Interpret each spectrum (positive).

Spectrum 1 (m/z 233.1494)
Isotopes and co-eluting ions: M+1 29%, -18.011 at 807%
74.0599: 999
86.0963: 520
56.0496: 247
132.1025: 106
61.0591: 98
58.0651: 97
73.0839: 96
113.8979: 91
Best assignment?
Tentative: Threonylleucine (C10H20N2O4, [M+H]+), CC(C)CC(NC(=O)C(N)C(C)O)C(=O)O, or a close isomer. The spectrum does not separate it from Thr-Ile (CCC(C)C(NC(=O)C(N)C(C)O)C(=O)O). It comes off at 10.7 min. Energy setting: 50.
Peaks:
56.0496 C3H6N+
58.0651 C3H8N+
74.0599 C3H8NO+
86.0963 C5H12N+
132.1025 C6H14NO2+

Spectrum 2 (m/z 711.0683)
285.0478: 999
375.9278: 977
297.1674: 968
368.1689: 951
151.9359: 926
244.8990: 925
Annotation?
No confident match or formula. It comes off at 8.1 min. Energy setting: 50.

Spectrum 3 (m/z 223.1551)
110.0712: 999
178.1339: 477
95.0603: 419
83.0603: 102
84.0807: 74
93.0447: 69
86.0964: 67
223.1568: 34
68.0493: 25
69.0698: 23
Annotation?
The ion is C11H19N4O+. Class: Carboxylic acids and derivatives. It comes off at 8.8 min. Energy setting: 50.
Peaks:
83.0603 C4H7N2+
84.0807 C5H10N+
86.0964 C5H12N+
93.0447 C5H5N2+
95.0603 C5H7N2+
110.0712 C5H8N3+
178.1339 C10H16N3+ (loss of CH3NO)
223.1568 C11H19N4O+ precursor

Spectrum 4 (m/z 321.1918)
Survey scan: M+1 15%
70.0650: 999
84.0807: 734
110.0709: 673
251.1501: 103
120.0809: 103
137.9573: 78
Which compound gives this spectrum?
Formula only (level 4): C16H24N4O3, [M+H]+. It comes off at 11.3 min. Energy setting: 50.
Peaks:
70.0650 C4H8N+
84.0807 C5H10N+
110.0709 C5H8N3+
120.0809 C8H10N+
251.1501 C12H19N4O2+ (loss of C4H6O)

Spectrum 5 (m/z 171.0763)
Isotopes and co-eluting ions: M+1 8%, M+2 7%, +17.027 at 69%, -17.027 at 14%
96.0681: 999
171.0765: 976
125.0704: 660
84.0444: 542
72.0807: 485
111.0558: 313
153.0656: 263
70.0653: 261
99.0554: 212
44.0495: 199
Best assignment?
The ion is C7H11N2O3+. It comes off at 8.2 min. Energy setting: 50.
Peaks:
44.0495 C2H6N+
70.0653 C4H8N+
72.0807 C4H10N+ (loss of C3HNO3)
84.0444 C4H6NO+ (loss of C3H5NO2)
99.0554 C4H7N2O+ (loss of C3H4O2)
111.0558 C5H7N2O+ (loss of C2H4O2)
125.0704 C6H9N2O+ (loss of CH2O2)
153.0656 C7H9N2O2+ (loss of H2O)
171.0765 C7H11N2O3+ precursor

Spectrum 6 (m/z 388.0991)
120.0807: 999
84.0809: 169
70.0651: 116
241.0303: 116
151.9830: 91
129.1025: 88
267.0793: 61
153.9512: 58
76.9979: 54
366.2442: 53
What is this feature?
Ion C15H22N3O5S2+, likely [M+H]+ of C15H21N3O5S2; structure open. It comes off at 10.9 min. Energy setting: 50.
Chance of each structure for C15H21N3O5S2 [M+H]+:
NC(CSSCC(NC(=O)C(N)Cc1ccccc1)C(=O)O)C(=O)O (in silico), p=20%
not listed, p=80%
Peaks:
70.0651 C4H8N+
84.0809 C5H10N+
120.0807 C8H10N+
129.1025 C6H13N2O+
151.9830 C3H6NO2S2+
267.0793 C12H15N2O3S+

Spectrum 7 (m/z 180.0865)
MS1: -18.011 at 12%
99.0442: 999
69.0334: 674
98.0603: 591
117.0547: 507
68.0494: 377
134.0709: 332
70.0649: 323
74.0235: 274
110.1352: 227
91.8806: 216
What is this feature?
The ion is C6H14NO5+. It comes off at 11.2 min. Energy setting: 50.
Peaks:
68.0494 C4H6N+
69.0334 C4H5O+
70.0649 C4H8N+
74.0235 C2H4NO2+
98.0603 C5H8NO+ (loss of CH6O4)
99.0442 C5H7O2+ (loss of CH7NO3)
117.0547 C5H9O3+ (loss of CH5NO2)

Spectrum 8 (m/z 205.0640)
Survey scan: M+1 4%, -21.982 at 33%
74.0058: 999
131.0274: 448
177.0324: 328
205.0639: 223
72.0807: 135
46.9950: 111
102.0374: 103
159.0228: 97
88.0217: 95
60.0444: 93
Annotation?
The ion is C7H13N2O3S+. Class: Carboxylic acids and derivatives. It comes off at 8.2 min. Energy setting: 50.
Peaks:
46.9950 CH3S+
60.0444 C2H6NO+
72.0807 C4H10N+
74.0058 C2H4NS+
88.0217 C3H6NS+
102.0374 C4H8NS+
131.0274 C4H7N2OS+ (loss of C3H6O2)
159.0228 C5H7N2O2S+ (loss of C2H6O)
177.0324 C5H9N2O3S+ (loss of C2H4)
205.0639 C7H13N2O3S+ precursor

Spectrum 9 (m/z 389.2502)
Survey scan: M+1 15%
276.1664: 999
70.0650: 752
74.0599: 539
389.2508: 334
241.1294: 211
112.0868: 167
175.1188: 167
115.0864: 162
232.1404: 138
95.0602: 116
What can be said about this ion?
The ion is C16H33N6O5+. Class: Polypeptides. It comes off at 11.3 min. Energy setting: 50.
Peaks:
70.0650 C4H8N+
74.0599 C3H8NO+
95.0602 C5H7N2+
112.0868 C5H10N3+
115.0864 C5H11N2O+
175.1188 C6H15N4O2+
232.1404 C8H18N5O3+
241.1294 C10H17N4O3+
276.1664 C10H22N5O4+
389.2508 C16H33N6O5+ precursor

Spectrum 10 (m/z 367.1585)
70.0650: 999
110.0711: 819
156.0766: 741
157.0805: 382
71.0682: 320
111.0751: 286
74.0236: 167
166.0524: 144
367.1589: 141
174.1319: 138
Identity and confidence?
Ion C14H24N4NaO6+, likely [M+Na]+ of C14H24N4O6; structure open. Class: Polypeptides. This ion alone may not settle the call. It comes off at 9.2 min. Energy setting: 50.
Peaks:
70.0650 C4H8N+
74.0236 C2H4NO2+
110.0711 C5H8N3+
156.0766 C6H10N3O2+
166.0524 C11H6N2+•
367.1589 C14H24N4NaO6+ precursor

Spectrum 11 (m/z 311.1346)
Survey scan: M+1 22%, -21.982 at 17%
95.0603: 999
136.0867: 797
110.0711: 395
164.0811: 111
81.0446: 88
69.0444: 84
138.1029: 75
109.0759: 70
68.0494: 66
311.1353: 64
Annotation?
Tentative composition C13H19N4O5+. It comes off at 9.8 min. Energy setting: 50.
Peaks:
68.0494 C4H6N+
69.0444 C3H5N2+
81.0446 C4H5N2+
95.0603 C5H7N2+
109.0759 C6H9N2+
110.0711 C5H8N3+
136.0867 C7H10N3+
138.1029 C7H12N3+
164.0811 C8H10N3O+
311.1353 C13H19N4O5+ precursor

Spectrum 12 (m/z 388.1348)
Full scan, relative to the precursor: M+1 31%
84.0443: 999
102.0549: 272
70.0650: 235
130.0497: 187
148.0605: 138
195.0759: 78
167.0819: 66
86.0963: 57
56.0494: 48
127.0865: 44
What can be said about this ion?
Tentative composition C15H22N3O9+. It comes off at 10.1 min. Energy setting: 50.
Chance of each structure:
H-Glu-Glu-Glu-OH, NC(CCC(=O)O)C(=O)NC(CCC(=O)O)C(=O)NC(CCC(=O)O)C(=O)O as [M+H-H2O]+, p=30%
O=C(O)CCC(NC(=O)C(CCC(=O)O)NC(=O)C1CCC(=O)N1)C(=O)O as [M+H]+ (in silico), p=6%
not listed, p=64%
Peaks:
56.0494 C3H6N+
70.0650 C4H8N+
84.0443 C4H6NO+
86.0963 C5H12N+
102.0549 C4H8NO2+
127.0865 C6H11N2O+
130.0497 C5H8NO3+
148.0605 C5H10NO4+
167.0819 C8H11N2O2+
195.0759 C9H11N2O3+

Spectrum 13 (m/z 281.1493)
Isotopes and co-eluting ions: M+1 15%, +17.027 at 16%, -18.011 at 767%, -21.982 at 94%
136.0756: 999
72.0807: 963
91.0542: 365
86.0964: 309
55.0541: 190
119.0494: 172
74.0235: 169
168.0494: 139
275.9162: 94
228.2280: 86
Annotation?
The ion is C14H21N2O4+. Class: Carboxylic acids and derivatives. It comes off at 8.1 min. Energy setting: 50.
Peaks:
55.0541 C4H7+
72.0807 C4H10N+
74.0235 C2H4NO2+
86.0964 C5H12N+
91.0542 C7H7+
119.0494 C8H7O+
136.0756 C8H10NO+

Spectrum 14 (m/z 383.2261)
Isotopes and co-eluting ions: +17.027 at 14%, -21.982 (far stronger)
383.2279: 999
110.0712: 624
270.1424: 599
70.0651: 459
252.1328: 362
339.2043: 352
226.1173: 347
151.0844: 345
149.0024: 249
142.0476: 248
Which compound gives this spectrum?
Ion C16H32N4NaO5+, likely [M+Na]+ of C16H32N4O5; structure open. Class: Polypeptides. It comes off at 11.4 min. Energy setting: 50.
Chance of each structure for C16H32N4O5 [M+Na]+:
Thr-Lys-Ile, CCC(C)C(NC(=O)C(CCCCN)NC(=O)C(N)C(C)O)C(=O)O, p=6%
Thr-Lys-Leu, CC(C)CC(NC(=O)C(CCCCN)NC(=O)C(N)C(C)O)C(=O)O, p=4%
not listed, p=90%
Peaks:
70.0651 C4H8N+
110.0712 C5H8N3+
142.0476 C4H9NNaO3+
151.0844 C6H12N2NaO+
270.1424 C10H21N3NaO4+
383.2279 C16H32N4NaO5+ precursor

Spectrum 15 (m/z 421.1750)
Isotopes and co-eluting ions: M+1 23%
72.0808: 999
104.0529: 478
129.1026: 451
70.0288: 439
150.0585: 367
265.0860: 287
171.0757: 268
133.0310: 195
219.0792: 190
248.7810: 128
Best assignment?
Ion C16H29N4O7S+, likely [M+H]+ of C16H28N4O7S; structure open. It comes off at 9.4 min. Energy setting: 50.
Chance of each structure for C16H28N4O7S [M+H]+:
CSCCC(NC(=O)C(CC(=O)O)NC(=O)C(NC(=O)CN)C(C)C)C(=O)O (in silico), p=10%
not listed, p=90%
Peaks:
70.0288 C3H4NO+
72.0808 C4H10N+
104.0529 C4H10NS+
129.1026 C6H13N2O+
133.0310 C5H9O2S+
150.0585 C5H12NO2S+
171.0757 C7H11N2O3+
219.0792 C8H15N2O3S+
265.0860 C9H17N2O5S+

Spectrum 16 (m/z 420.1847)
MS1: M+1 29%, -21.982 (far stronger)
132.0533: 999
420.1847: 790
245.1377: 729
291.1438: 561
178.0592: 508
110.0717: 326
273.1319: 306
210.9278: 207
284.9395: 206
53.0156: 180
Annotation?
Ion C17H27N5NaO6+, likely [M+Na]+ of C17H27N5O6; structure open. Class: Polypeptides. It comes off at 10.4 min. Energy setting: 50.
Peaks:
110.0717 C5H8N3+
132.0533 C5H7N3Na+
178.0592 C6H9N3NaO2+
273.1319 C12H18N4NaO2+
291.1438 C14H22NNaO4+•
420.1847 C17H27N5NaO6+ precursor

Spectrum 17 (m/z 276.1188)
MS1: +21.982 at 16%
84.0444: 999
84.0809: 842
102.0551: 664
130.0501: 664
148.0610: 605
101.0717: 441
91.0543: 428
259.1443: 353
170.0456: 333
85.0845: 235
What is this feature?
The ion is C10H18N3O6+. Class: Carboxylic acids and derivatives. It comes off at 11.5 min. Energy setting: 50.
Peaks:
84.0444 C4H6NO+
84.0809 C5H10N+
91.0543 C7H7+
101.0717 C4H9N2O+
102.0551 C4H8NO2+
130.0501 C5H8NO3+
148.0610 C5H10NO4+
170.0456 C7H8NO4+

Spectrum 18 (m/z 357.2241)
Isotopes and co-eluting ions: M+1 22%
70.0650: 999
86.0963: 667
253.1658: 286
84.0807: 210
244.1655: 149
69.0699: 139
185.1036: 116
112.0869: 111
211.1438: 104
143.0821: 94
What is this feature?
The ion is C15H29N6O4+. This ion alone may not settle the call. It comes off at 11.1 min. Energy setting: 50.
Peaks:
69.0699 C5H9+
70.0650 C4H8N+
84.0807 C5H10N+
86.0963 C5H12N+
112.0869 C5H10N3+
143.0821 C6H11N2O2+
185.1036 C7H13N4O2+
211.1438 C11H19N2O2+
244.1655 C11H22N3O3+
253.1658 C12H21N4O2+

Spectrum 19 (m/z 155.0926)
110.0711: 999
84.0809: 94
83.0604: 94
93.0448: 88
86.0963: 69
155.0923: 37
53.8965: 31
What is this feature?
Ion C6H11N4O+, likely [M+H]+ of C6H10N4O; structure open. Class: Carboxylic acids and derivatives. It comes off at 9.8 min. Energy setting: 50.
Chance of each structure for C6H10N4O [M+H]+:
2-amino-3-(1H-imidazol-5-yl)propanimidic acid, N=C(O)C(N)Cc1cnc[nH]1, p=45%
not listed, p=55%
Peaks:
83.0604 C4H7N2+ (loss of C2H4N2O)
84.0809 C5H10N+ (loss of CHN3O)
93.0448 C5H5N2+ (loss of CH6N2O)
110.0711 C5H8N3+ (loss of CH3NO)
155.0923 C6H11N4O+ precursor

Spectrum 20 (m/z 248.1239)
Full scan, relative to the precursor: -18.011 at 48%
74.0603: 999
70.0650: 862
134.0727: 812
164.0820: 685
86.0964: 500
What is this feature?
The ion is C9H18N3O5+. This ion alone may not settle the call. It comes off at 10.7 min. Energy setting: 50.
Peaks:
70.0650 C4H8N+
74.0603 C3H8NO+
86.0964 C5H12N+
164.0820 C8H10N3O+ (loss of CH8O4)

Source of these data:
Sample origin: Escherichia coli
MS platform: Thermo Orbitrap Exploris 240
Time: 2 h
Material: culture supernatant
Strain: clinical isolate
Dose: 4x MIC
Project: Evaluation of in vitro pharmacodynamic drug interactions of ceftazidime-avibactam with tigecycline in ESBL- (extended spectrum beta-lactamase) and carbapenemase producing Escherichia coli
